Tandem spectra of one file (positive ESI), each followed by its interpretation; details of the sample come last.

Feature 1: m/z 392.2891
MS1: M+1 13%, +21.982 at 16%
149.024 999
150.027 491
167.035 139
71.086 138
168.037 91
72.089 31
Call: Unassigned. tR 464 s. Collision energy 30.

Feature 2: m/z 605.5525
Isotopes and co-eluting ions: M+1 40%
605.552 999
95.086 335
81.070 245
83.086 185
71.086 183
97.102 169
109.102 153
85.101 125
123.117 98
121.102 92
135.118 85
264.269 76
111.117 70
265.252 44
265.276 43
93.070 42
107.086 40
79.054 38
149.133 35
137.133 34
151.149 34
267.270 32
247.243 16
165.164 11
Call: Composition C39H73O4+; not identified further. tR 464 s. Collision energy 30.
Peak assignments: 605.552 = C39H73O4+ (precursor); 267.270 = C18H35O+; 247.243 = C18H31+; 151.149 = C11H19+; 149.133 = C11H17+; 137.133 = C10H17+; 135.118 = C10H15+; 123.117 = C9H15+; 121.102 = C9H13+; 111.117 = C8H15+; 109.102 = C8H13+; 107.086 = C8H11+; 97.102 = C7H13+; 95.086 = C7H11+; 93.070 = C7H9+; 85.101 = C6H13+; 83.086 = C6H11+; 81.070 = C6H9+; 79.054 = C6H7+; 71.086 = C5H11+

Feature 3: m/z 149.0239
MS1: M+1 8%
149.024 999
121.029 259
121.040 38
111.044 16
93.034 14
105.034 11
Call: Composition C8H5O3+; not identified further. Possibly formed in the source. tR 465 s. Collision energy 30.
Peak assignments: 149.024 = C8H5O3+ (precursor); 121.029 = C7H5O2+ loss of CO; 105.034 = C7H5O+ loss of CO2; 93.034 = C6H5O+ loss of C2O2

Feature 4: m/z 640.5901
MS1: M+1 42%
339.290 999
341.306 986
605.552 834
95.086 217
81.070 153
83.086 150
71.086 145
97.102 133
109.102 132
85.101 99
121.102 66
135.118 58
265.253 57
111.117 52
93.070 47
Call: [M+NH4]+ of DG 18:0_18:1, C39H74O5 (rule-based lipid annotation). Chain lengths come from the fragments; sn-positions and double-bond positions are open. tR 465 s. Collision energy 30.
Peak assignments: 605.552 = C39H73O4+ loss of H2O + NH3; 341.306 = C21H41O3+; 339.290 = C21H39O3+; 265.253 = C18H33O+; 135.118 = C10H15+; 121.102 = C9H13+; 111.117 = C8H15+; 109.102 = C8H13+; 97.102 = C7H13+; 95.086 = C7H11+; 93.070 = C7H9+; 85.101 = C6H13+; 83.086 = C6H11+; 81.070 = C6H9+; 71.086 = C5H11+

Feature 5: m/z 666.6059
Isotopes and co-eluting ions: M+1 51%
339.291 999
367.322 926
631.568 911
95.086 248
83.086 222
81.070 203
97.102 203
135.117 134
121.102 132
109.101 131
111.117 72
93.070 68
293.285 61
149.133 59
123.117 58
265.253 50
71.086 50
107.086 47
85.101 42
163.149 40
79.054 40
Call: Level 3: DG 18:1_20:1 | C41H76O5 | [M+NH4]+. tR 465 s. Collision energy 30.
Peak assignments: 631.568 = C41H75O4+ loss of H2O + NH3; 367.322 = C23H43O3+; 339.291 = C21H39O3+; 293.285 = C20H37O+; 265.253 = C18H33O+; 163.149 = C12H19+; 149.133 = C11H17+; 135.117 = C10H15+; 123.117 = C9H15+; 121.102 = C9H13+; 111.117 = C8H15+; 109.101 = C8H13+; 107.086 = C8H11+; 97.102 = C7H13+; 95.086 = C7H11+; 93.070 = C7H9+; 85.101 = C6H13+; 83.086 = C6H11+; 81.070 = C6H9+; 71.086 = C5H11+

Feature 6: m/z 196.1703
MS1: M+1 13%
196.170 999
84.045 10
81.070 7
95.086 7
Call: Composition C12H22NO+; not identified further. tR 466 s. Collision energy 30.
Peak assignments: 196.170 = C12H22NO+ (precursor); 95.086 = C7H11+; 84.045 = C4H6NO+; 81.070 = C6H9+

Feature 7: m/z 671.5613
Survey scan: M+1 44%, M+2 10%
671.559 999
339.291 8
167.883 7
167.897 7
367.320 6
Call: Tentative composition C41H76NaO5+. tR 466 s. Collision energy 30.
Peak assignments: 671.559 = C41H76NaO5+ (precursor); 367.320 = C21H44NaO3+; 339.291 = C21H39O3+

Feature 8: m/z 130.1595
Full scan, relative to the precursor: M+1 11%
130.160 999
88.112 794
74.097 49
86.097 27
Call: Composition C8H20N+; not identified further. tR 466 s. Collision energy 30.
Peak assignments: 130.160 = C8H20N+ (precursor); 88.112 = C5H14N+ loss of C3H6; 74.097 = C4H12N+ loss of C4H8

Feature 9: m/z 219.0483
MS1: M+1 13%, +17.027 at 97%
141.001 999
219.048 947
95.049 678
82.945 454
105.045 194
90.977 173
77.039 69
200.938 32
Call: Diphenylsulfone, O=S(=O)(c1ccccc1)c1ccccc1; C12H10O2S, [M+H]+. No standard was run. tR 467 s. Collision energy 30.
Candidates for C12H10O2S [M+H]+, with the chance of each: 91% Diphenylsulfone, O=S(=O)(c1ccccc1)c1ccccc1; 9% not listed
Peak assignments: 219.048 = C12H11O2S+ (precursor); 141.001 = C6H5O2S+ from *S(=O)(=O)c1ccccc1; 95.049 = C6H7O+; 77.039 = C6H5+ phenyl

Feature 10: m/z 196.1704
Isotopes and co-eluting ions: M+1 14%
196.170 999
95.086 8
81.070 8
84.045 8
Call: Composition C12H22NO+; not identified further. tR 468 s. Collision energy 30.
Peak assignments: 196.170 = C12H22NO+ (precursor); 95.086 = C7H11+; 84.045 = C4H6NO+; 81.070 = C6H9+

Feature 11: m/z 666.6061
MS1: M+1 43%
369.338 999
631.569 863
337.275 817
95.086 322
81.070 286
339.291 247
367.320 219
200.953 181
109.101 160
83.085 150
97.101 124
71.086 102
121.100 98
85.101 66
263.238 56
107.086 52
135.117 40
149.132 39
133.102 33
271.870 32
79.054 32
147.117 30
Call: diacylglycerol; DG 18:2_20:0; C41H76O5; [M+NH4]+. Double-bond positions are not determined. tR 468 s. Collision energy 30.
Peak assignments: 631.569 = C41H75O4+ loss of H2O + NH3; 369.338 = C23H45O3+; 339.291 = C21H39O3+; 337.275 = C21H37O3+; 263.238 = C18H31O+; 135.117 = C10H15+; 109.101 = C8H13+; 107.086 = C8H11+; 97.101 = C7H13+; 95.086 = C7H11+; 85.101 = C6H13+; 83.085 = C6H11+; 81.070 = C6H9+; 71.086 = C5H11+

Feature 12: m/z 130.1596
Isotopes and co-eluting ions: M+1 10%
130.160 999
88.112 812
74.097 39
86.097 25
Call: Composition C8H20N+; not identified further. tR 469 s. Collision energy 30.
Peak assignments: 130.160 = C8H20N+ (precursor); 88.112 = C5H14N+ loss of C3H6; 74.097 = C4H12N+ loss of C4H8

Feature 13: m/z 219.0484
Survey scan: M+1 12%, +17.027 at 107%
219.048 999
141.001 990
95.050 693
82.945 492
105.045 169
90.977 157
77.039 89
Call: Diphenylsulfone, O=S(=O)(c1ccccc1)c1ccccc1; C12H10O2S, [M+H]+. No standard was run. tR 470 s. Collision energy 30.
Candidates for C12H10O2S [M+H]+, with the chance of each: 91% Diphenylsulfone, O=S(=O)(c1ccccc1)c1ccccc1; 9% not listed
Peak assignments: 219.048 = C12H11O2S+ (precursor); 141.001 = C6H5O2S+ from *S(=O)(=O)c1ccccc1; 95.050 = C6H7O+; 77.039 = C6H5+ phenyl

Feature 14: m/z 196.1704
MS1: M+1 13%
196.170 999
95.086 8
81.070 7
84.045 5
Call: Composition C12H22NO+; not identified further. tR 470 s. Collision energy 30.
Peak assignments: 196.170 = C12H22NO+ (precursor); 95.086 = C7H11+; 84.045 = C4H6NO+; 81.070 = C6H9+

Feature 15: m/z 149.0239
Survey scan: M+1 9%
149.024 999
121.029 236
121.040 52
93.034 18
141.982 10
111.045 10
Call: Composition C8H5O3+; not identified further. Possibly formed in the source. tR 470 s. Collision energy 30.
Peak assignments: 149.024 = C8H5O3+ (precursor); 121.029 = C7H5O2+ loss of CO; 93.034 = C6H5O+ loss of C2O2

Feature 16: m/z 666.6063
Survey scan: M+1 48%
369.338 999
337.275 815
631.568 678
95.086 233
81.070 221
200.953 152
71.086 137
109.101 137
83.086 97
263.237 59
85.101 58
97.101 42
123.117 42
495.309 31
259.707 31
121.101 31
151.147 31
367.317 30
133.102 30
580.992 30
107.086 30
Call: Fragments are those of a diacylglycerol. Mass fits DG 18:2_20:0, C41H76O5, as [M+NH4]+. Double-bond positions are not determined. tR 471 s. Collision energy 30.
Peak assignments: 631.568 = C41H75O4+ loss of H2O + NH3; 369.338 = C23H45O3+; 337.275 = C21H37O3+; 263.237 = C18H31O+; 123.117 = C9H15+; 109.101 = C8H13+; 97.101 = C7H13+; 95.086 = C7H11+; 85.101 = C6H13+; 83.086 = C6H11+; 81.070 = C6H9+; 71.086 = C5H11+

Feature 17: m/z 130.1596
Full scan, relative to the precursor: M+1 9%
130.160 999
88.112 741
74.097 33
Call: Composition C8H20N+; not identified further. Likely class: Organonitrogen compounds. tR 472 s. Collision energy 30.
Peak assignments: 130.160 = C8H20N+ (precursor); 88.112 = C5H14N+ loss of C3H6; 74.097 = C4H12N+ loss of C4H8

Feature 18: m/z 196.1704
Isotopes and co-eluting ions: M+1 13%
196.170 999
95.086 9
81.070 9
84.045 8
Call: Composition C12H22NO+; not identified further. tR 472 s. Collision energy 30.
Peak assignments: 196.170 = C12H22NO+ (precursor); 95.086 = C7H11+; 84.045 = C4H6NO+; 81.070 = C6H9+

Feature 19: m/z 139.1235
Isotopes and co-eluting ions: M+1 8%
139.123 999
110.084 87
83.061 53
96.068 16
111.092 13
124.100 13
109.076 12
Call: Composition C8H15N2+; not identified further. tR 473 s. Collision energy 30.
Candidates, with the chance of each: 20% C4mim, CCCCn1cc[n+](C)c1 as [M]+; 9% 5-butan-2-yl-2-methyl-1H-imidazole, CCC(C)c1cnc(C)[nH]1 as [M+H]+; 5% 5-butan-2-yl-1-methylimidazole, CCC(C)c1cncn1C as [M+H]+; 66% not listed
Peak assignments: 139.123 = C8H15N2+ (precursor); 111.092 = C6H11N2+ loss of C2H4; 109.076 = C6H9N2+ loss of C2H6; 83.061 = C4H7N2+ loss of C4H8

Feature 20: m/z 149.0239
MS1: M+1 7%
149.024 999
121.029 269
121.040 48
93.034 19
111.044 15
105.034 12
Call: Composition C8H5O3+; not identified further. Possibly formed in the source. tR 473 s. Collision energy 30.
Peak assignments: 149.024 = C8H5O3+ (precursor); 121.029 = C7H5O2+ loss of CO; 105.034 = C7H5O+ loss of CO2; 93.034 = C6H5O+ loss of C2O2

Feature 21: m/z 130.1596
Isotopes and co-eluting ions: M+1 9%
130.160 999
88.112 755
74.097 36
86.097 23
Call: Composition C8H20N+; not identified further. tR 474 s. Collision energy 30.
Peak assignments: 130.160 = C8H20N+ (precursor); 88.112 = C5H14N+ loss of C3H6; 74.097 = C4H12N+ loss of C4H8

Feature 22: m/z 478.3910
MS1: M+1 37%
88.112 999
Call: Composition C29H52NO4+; not identified further. tR 474 s. Collision energy 30.
Peak assignments: 88.112 = C5H14N+

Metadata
Sample origin: Homo sapiens
MS platform: Thermo Q Exactive Plus Orbitrap
This injection: material: jejunum lumen supernatant; time: time point 8; method: CSH, positive mode; factor: Time point 8
Data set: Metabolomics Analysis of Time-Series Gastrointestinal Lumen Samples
